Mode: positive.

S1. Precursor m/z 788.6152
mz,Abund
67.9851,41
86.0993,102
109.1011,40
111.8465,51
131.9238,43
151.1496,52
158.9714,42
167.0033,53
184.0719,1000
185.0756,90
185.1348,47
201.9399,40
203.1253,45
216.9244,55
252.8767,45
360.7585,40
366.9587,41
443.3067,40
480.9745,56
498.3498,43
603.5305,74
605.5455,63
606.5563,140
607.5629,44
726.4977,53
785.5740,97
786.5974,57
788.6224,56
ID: Fragments are those of a phosphatidylcholine. Mass fits PC 36:1, C44H86NO8P, as [M+H]+. tR 644 s.
Annotated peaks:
- 788.6224 C44H87NO8P+ (precursor)
- 607.5629 C39H75O4+
- 603.5305 C39H71O4+
- 109.1011 C8H13+

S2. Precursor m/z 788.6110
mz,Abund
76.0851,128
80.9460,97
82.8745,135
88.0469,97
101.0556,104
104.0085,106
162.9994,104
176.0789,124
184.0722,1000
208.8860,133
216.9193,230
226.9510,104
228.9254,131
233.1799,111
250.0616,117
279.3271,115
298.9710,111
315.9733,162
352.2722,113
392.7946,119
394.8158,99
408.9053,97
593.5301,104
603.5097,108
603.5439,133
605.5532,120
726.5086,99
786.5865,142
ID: Lipid: PC 36:1 (C44H86NO8P, [M+H]+). tR 720 s.
Annotated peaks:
- 603.5097 C35H72O5P+
- 250.0616 C12H13NO3P+
- 162.9994 CH8O7P+

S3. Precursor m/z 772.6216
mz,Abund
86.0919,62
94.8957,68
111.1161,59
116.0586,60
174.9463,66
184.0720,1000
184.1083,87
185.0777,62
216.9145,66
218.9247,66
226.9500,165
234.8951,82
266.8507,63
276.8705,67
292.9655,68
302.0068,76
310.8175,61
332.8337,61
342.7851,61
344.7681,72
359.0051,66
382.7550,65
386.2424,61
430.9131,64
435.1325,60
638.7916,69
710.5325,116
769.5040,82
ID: ether phosphatidylcholine; PC O-36:2; C44H86NO7P; [M+H]+. tR 733 s.
Annotated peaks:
- 111.1161 C8H15+

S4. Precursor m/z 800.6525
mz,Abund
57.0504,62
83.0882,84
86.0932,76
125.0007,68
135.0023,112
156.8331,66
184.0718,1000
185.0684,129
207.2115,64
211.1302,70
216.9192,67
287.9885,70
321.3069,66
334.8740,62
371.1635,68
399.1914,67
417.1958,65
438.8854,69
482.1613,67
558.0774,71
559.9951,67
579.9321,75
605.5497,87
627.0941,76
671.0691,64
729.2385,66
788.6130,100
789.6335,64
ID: ether phosphatidylcholine; PC O-38:2; C46H90NO7P; [M+H]+. tR 411 s.
Annotated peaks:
- 605.5497 C39H73O4+
- 399.1914 C20H32O6P+
- 207.2115 C15H27+
- 185.0684 C8H11NO4+•
- 125.0007 C2H6O4P+

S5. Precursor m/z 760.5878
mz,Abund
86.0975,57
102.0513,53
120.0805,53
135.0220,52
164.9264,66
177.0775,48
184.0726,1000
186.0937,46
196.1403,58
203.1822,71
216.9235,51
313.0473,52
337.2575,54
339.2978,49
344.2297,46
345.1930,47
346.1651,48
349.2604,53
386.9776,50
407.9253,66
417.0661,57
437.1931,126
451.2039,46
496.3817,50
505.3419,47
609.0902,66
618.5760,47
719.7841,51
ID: PC 34:1, C42H82NO8P, [M+H]+; phosphatidylcholine by its class-specific fragments. tR 384 s.
Annotated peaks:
- 120.0805 C8H10N+
- 86.0975 C5H12N+

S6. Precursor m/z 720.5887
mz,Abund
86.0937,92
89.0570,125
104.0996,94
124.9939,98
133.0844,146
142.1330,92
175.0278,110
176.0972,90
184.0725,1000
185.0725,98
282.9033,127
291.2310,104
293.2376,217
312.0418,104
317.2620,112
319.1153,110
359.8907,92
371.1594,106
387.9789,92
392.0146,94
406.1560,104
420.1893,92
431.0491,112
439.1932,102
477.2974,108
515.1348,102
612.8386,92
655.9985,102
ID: [M+H]+ of PC O-32:0, C40H82NO7P (rule-based lipid annotation). tR 433 s.
Annotated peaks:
- 291.2310 C19H31O2+

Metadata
Species: Homo sapiens
Acquired on: maXis
This injection: method: C18 reversed-phase, positive ESI, maXis qTOF; material: mouth rinse
Title: Cross Sectional CF Sputum Samples
Accession: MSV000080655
